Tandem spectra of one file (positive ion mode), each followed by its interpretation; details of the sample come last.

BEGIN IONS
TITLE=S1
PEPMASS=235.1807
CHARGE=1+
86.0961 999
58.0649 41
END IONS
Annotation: Likely formula C14H22N2O ([M+H]+, ion C14H23N2O+). Retention time: 312 s. CE 35.
Assigned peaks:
  58.0649 C3H8N+
  86.0961 C5H12N+

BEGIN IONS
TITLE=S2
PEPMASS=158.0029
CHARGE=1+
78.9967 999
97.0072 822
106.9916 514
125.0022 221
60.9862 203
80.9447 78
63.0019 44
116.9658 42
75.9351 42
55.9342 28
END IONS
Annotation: Unknown. Retention time: 315 s. CE 35.

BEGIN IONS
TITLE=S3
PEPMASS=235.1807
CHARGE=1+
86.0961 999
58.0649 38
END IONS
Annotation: Likely formula C14H22N2O ([M+H]+, ion C14H23N2O+). Retention time: 315 s. CE 35.
Assigned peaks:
  86.0961 C5H12N+

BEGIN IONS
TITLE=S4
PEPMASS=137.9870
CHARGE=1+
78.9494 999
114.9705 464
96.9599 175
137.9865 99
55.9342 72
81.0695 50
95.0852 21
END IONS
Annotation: Not annotated. Retention time: 318 s. CE 35.

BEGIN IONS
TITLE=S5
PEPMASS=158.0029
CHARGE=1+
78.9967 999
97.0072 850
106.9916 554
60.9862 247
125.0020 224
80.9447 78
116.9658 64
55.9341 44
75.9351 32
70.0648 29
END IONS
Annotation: Unassigned. Retention time: 318 s. CE 35.

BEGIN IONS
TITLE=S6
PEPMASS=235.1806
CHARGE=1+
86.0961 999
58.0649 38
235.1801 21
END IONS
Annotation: Likely formula C14H22N2O ([M+H]+, ion C14H23N2O+). Retention time: 318 s. CE 35.
Assigned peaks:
  86.0961 C5H12N+
  235.1801 precursor

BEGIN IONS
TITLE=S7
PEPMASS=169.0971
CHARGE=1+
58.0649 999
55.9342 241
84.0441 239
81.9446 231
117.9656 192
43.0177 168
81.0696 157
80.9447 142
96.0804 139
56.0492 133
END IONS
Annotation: The ion is C8H13N2O2+. Retention time: 320 s. CE 35.
Assigned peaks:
  43.0177 C2H3O+
  56.0492 C3H6N+
  58.0649 C3H8N+
  81.0696 C6H9+ (loss of C2H4N2O2)
  84.0441 C4H6NO+ (loss of C4H7NO)
  96.0804 C6H10N+ (loss of C2H3NO2)

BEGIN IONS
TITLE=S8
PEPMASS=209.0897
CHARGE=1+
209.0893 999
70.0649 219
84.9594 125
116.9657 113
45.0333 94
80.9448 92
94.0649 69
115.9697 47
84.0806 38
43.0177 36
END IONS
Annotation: Likely formula C8H14N2O3 ([M+Na]+, ion C8H14N2NaO3+). Class: Carboxylic acids and derivatives. Another ion of the same compound would help confirm this. Retention time: 321 s. CE 35.
Assigned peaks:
  43.0177 C2H3O+
  45.0333 C2H5O+
  70.0649 C4H8N+
  84.0806 C5H10N+
  94.0649 C6H8N+
  209.0893 precursor

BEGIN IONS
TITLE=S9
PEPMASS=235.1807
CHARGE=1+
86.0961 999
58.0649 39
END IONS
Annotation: Likely formula C14H22N2O ([M+H]+, ion C14H23N2O+). Retention time: 322 s. CE 35.
Assigned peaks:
  86.0961 C5H12N+

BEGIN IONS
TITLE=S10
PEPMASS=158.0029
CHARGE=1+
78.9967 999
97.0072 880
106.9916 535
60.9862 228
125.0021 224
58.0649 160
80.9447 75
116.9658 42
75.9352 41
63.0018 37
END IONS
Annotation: Unassigned. Retention time: 325 s. CE 35.

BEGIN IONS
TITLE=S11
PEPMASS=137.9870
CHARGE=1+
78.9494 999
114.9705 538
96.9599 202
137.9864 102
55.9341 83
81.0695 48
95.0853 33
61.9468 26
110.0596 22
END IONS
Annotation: Unknown. Retention time: 325 s. CE 35.

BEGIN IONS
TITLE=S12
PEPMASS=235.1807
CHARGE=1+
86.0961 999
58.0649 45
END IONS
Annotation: Likely formula C14H22N2O ([M+H]+, ion C14H23N2O+). Retention time: 325 s. CE 35.
Assigned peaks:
  58.0649 C3H8N+
  86.0961 C5H12N+

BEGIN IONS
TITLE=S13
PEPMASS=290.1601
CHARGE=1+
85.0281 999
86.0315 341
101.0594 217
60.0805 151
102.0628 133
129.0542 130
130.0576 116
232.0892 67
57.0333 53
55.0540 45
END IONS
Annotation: acylcarnitine; CAR 6:1;O2; C13H23NO6; [M+H]+. Retention time: 326 s. CE 35.
Assigned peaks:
  55.0540 C4H7+
  57.0333 C3H5O+
  60.0805 C3H10N+
  85.0281 C4H5O2+
  101.0594 C5H9O2+
  129.0542 C6H9O3+

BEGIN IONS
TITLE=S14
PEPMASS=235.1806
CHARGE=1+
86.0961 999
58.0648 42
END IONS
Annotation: Likely formula C14H22N2O ([M+H]+, ion C14H23N2O+). Retention time: 329 s. CE 35.
Assigned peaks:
  58.0648 C3H8N+
  86.0961 C5H12N+

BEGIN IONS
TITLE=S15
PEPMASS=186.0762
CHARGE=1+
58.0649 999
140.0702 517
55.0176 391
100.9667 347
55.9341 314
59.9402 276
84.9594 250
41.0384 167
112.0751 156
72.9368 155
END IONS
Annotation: The ion is C8H12NO4+. Retention time: 330 s. CE 35.
Assigned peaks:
  41.0384 C3H5+
  55.0176 C3H3O+
  58.0649 C3H8N+
  112.0751 C6H10NO+ (loss of C2H2O3)
  140.0702 C7H10NO2+ (loss of CH2O2)

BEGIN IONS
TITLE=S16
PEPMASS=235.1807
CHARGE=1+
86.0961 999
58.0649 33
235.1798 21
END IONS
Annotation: Likely formula C14H22N2O ([M+H]+, ion C14H23N2O+). Retention time: 332 s. CE 35.
Assigned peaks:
  86.0961 C5H12N+
  235.1798 precursor

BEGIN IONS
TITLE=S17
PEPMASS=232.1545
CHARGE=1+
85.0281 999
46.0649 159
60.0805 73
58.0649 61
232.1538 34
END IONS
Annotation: The ion is C11H22NO4+. Class: Fatty Acyls. Retention time: 332 s. CE 35.
Assigned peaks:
  46.0649 C2H8N+
  58.0649 C3H8N+
  60.0805 C3H10N+
  85.0281 C4H5O2+
  232.1538 precursor

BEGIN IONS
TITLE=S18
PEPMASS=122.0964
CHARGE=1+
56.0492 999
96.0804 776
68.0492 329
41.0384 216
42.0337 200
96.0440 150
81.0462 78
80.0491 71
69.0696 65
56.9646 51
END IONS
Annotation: The ion is C8H12N+. Retention time: 333 s. CE 35.
Chance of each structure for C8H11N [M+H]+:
  2,7-dihydro-1H-azonine, C1=CCC=CNCC=C1 (0.08)
  1-azabicyclo[3.3.1]nona-3,5-diene, C1=CC2=CCCN(C1)C2 (0.04)
  2,3-dihydro-1H-azonine, C1=CC=CNCCC=C1 (0.04)
  other (0.84)
Assigned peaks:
  41.0384 C3H5+ (loss of C5H7N)
  42.0337 C2H4N+ (loss of C6H8)
  56.0492 C3H6N+ (loss of C5H6)
  68.0492 C4H6N+ (loss of C4H6)
  69.0696 C5H9+ (loss of C3H3N)
  80.0491 C5H6N+ (loss of C3H6)
  96.0804 C6H10N+ (loss of C2H2)

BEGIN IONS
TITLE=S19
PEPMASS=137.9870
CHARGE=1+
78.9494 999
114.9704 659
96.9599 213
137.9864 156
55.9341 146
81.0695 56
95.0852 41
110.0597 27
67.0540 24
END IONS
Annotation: No annotation. Retention time: 335 s. CE 35.

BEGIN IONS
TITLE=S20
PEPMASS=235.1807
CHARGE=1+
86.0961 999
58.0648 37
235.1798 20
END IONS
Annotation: Likely formula C14H22N2O ([M+H]+, ion C14H23N2O+). Retention time: 335 s. CE 35.
Assigned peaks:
  86.0961 C5H12N+
  235.1798 precursor

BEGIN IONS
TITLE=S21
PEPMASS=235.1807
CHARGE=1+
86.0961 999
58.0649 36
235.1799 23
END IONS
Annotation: Likely formula C14H22N2O ([M+H]+, ion C14H23N2O+). Retention time: 338 s. CE 35.
Assigned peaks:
  86.0961 C5H12N+
  235.1799 precursor

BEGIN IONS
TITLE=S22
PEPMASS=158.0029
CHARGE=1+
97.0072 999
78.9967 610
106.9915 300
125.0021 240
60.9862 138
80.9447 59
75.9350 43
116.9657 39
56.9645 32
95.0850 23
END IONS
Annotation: Unknown. Retention time: 341 s. CE 35.

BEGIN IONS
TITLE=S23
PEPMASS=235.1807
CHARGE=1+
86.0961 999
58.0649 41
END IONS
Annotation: Likely formula C14H22N2O ([M+H]+, ion C14H23N2O+). Retention time: 342 s. CE 35.
Assigned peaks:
  58.0649 C3H8N+
  86.0961 C5H12N+

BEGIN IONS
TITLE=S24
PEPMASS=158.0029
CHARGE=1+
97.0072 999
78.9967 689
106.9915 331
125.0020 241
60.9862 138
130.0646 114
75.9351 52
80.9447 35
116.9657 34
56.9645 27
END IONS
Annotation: No confident match or formula. Retention time: 345 s. CE 35.

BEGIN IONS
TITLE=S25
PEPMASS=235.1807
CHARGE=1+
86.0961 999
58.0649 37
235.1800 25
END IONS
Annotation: Likely formula C14H22N2O ([M+H]+, ion C14H23N2O+). Retention time: 345 s. CE 35.
Assigned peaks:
  86.0961 C5H12N+
  235.1800 precursor

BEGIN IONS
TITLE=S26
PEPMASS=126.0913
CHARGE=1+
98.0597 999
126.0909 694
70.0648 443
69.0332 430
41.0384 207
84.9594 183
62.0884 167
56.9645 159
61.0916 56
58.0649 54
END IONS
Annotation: The ion is C7H12NO+. Possibly formed in the source. Retention time: 349 s. CE 35.
Assigned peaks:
  41.0384 C3H5+ (loss of C4H7NO)
  58.0649 C3H8N+ (loss of C4H4O)
  69.0332 C4H5O+ (loss of C3H7N)
  70.0648 C4H8N+ (loss of C3H4O)
  98.0597 C5H8NO+ (loss of C2H4)
  126.0909 precursor

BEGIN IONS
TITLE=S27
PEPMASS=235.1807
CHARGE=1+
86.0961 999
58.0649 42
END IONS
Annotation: Likely formula C14H22N2O ([M+H]+, ion C14H23N2O+). Retention time: 349 s. CE 35.
Assigned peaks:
  58.0649 C3H8N+
  86.0961 C5H12N+

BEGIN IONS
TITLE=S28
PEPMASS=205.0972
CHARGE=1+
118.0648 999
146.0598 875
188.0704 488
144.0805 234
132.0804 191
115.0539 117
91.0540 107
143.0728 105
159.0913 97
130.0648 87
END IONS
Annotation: Putatively Tryptophan (C11H12N2O2, [M+H]+): NC(Cc1c[nH]c2ccccc12)C(=O)O. (Organoheterocyclic compounds > Indoles and derivatives). Retention time: 349 s. CE 35.
Assigned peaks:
  91.0540 C7H7+
  115.0539 C9H7+ (loss of C2H6N2O2)
  118.0648 C8H8N+ (loss of C3H5NO2)
  130.0648 C9H8N+ indolylmethyl (quinolinium)
  132.0804 C9H10N+ (loss of C2H3NO2)
  143.0728 C10H9N+•
  144.0805 C10H10N+ (loss of CH3NO2)
  146.0598 C9H8NO+ (loss of C2H5NO)
  159.0913 C10H11N2+ tryptophan immonium
  188.0704 C11H10NO2+ (loss of NH3)

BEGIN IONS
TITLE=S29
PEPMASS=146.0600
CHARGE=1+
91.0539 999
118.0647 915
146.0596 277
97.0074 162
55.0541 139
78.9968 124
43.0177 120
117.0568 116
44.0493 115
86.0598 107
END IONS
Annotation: The ion is C9H8NO+. Retention time: 350 s. CE 35.
Assigned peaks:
  43.0177 C2H3O+
  91.0539 C7H7+ (loss of C2HNO)
  117.0568 C8H7N+•
  118.0647 C8H8N+ (loss of CO)
  146.0596 precursor

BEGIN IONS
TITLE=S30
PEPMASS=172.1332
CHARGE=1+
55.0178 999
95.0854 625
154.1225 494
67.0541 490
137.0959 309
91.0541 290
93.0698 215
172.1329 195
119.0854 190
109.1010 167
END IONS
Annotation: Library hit: gabapentin; C9H17NO2; [M+H]+; NCC1(CC(=O)O)CCCCC1. Belongs to Organic acids and derivatives > Carboxylic acids and derivatives. Retention time: 351 s. CE 35.
Assigned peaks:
  55.0178 C3H3O+
  67.0541 C5H7+
  91.0541 C7H7+ (loss of C2H11NO2)
  93.0698 C7H9+ (loss of C2H9NO2)
  95.0854 C7H11+ (loss of C2H7NO2)
  109.1010 C8H13+ (loss of CH5NO2)
  119.0854 C9H11+ (loss of 2 H2O + NH3)
  137.0959 C9H13O+ (loss of H2O + NH3)
  154.1225 C9H16NO+ (loss of H2O)
  172.1329 precursor

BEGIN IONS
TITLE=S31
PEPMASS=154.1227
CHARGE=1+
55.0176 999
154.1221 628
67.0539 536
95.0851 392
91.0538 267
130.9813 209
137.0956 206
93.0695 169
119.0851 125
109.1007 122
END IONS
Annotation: The ion is C9H16NO+. Class: Carboxylic acids and derivatives. Possibly an in-source product of S30. Retention time: 352 s. CE 35.
Assigned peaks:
  55.0176 C3H3O+ (loss of C6H13N)
  67.0539 C5H7+ (loss of C4H9NO)
  91.0538 C7H7+ (loss of C2H9NO)
  93.0695 C7H9+ (loss of C2H7NO)
  95.0851 C7H11+ (loss of C2H5NO)
  109.1007 C8H13+ (loss of CH3NO)
  119.0851 C9H11+ (loss of H2O + NH3)
  137.0956 C9H13O+ (loss of NH3)
  154.1221 precursor

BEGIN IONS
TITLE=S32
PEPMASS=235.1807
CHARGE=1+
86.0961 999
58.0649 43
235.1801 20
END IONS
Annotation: Likely formula C14H22N2O ([M+H]+, ion C14H23N2O+). Retention time: 352 s. CE 35.
Assigned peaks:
  58.0649 C3H8N+
  86.0961 C5H12N+
  235.1801 precursor

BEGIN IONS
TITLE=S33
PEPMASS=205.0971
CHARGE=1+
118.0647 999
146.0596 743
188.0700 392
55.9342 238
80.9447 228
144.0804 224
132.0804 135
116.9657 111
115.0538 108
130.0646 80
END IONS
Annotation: [M+H]+ of C11H12N2O2. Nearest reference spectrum Tryptophan, OC(=O)C(N)Cc1c[nH]c2ccccc12; the fit is partial, so an isomer is as likely. (Organoheterocyclic compounds / Indoles and derivatives). Retention time: 353 s. CE 35.
Assigned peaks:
  115.0538 C9H7+ (loss of C2H6N2O2)
  118.0647 C8H8N+ (loss of C3H5NO2)
  130.0646 C9H8N+ (loss of C2H5NO2)
  132.0804 C9H10N+ (loss of C2H3NO2)
  144.0804 C10H10N+ (loss of CH3NO2)
  146.0596 C9H8NO+ (loss of C2H5NO)
  188.0700 C11H10NO2+ (loss of NH3)

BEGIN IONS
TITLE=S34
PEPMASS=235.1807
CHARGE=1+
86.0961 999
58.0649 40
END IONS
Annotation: Likely formula C14H22N2O ([M+H]+, ion C14H23N2O+). Retention time: 355 s. CE 35.
Assigned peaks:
  86.0961 C5H12N+

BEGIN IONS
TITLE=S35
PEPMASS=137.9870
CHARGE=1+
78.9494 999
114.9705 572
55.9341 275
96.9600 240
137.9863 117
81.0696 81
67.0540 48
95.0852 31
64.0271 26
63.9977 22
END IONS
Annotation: Not annotated. Retention time: 356 s. CE 35.

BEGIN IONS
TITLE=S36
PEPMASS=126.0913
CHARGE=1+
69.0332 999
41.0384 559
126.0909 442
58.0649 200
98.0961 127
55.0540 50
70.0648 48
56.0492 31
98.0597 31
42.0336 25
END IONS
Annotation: The ion is C7H12NO+. Possibly formed in the source. Retention time: 356 s. CE 35.
Assigned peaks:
  41.0384 C3H5+ (loss of C4H7NO)
  55.0540 C4H7+ (loss of C3H5NO)
  58.0649 C3H8N+ (loss of C4H4O)
  69.0332 C4H5O+ (loss of C3H7N)
  70.0648 C4H8N+ (loss of C3H4O)
  98.0961 C6H12N+ (loss of CO)
  126.0909 precursor

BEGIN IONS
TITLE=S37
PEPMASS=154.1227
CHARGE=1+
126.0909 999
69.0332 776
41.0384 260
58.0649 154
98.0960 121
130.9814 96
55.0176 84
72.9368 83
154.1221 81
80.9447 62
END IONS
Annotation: The ion is C9H16NO+. Retention time: 356 s. CE 35.
Assigned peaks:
  41.0384 C3H5+
  55.0176 C3H3O+ (loss of C6H13N)
  58.0649 C3H8N+ (loss of C6H8O)
  69.0332 C4H5O+ (loss of C5H11N)
  98.0960 C6H12N+ (loss of C3H4O)
  126.0909 C7H12NO+ (loss of C2H4)
  154.1221 precursor

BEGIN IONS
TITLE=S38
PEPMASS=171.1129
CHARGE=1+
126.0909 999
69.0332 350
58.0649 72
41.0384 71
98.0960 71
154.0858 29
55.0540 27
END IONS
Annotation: Levetiracetam, C8H14N2O2, [M+H]+, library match (level 2). SMILES CCC(C(N)=O)N1CCCC1=O. Belongs to Organic acids and derivatives / Carboxylic acids and derivatives. Retention time: 357 s. CE 35.
Assigned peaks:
  41.0384 C3H5+
  55.0540 C4H7+
  58.0649 C3H8N+
  69.0332 C4H5O+
  98.0960 C6H12N+ (loss of C2H3NO2)
  126.0909 C7H12NO+ (loss of CH3NO)
  154.0858 C8H12NO2+ (loss of NH3)

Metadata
Sample origin: Homo sapiens
Mass spectrometer: Thermo Orbitrap Fusion Lumos Tribrid
Sample: treatment: CD19 CAR T cell therapy; method: reversed-phase positive; time: day 28 after CAR T infusion; clinical group: leukemia, short-term responder to CD19 CAR T therapy; material: bone marrow serum; outcome: Short term responders
Study: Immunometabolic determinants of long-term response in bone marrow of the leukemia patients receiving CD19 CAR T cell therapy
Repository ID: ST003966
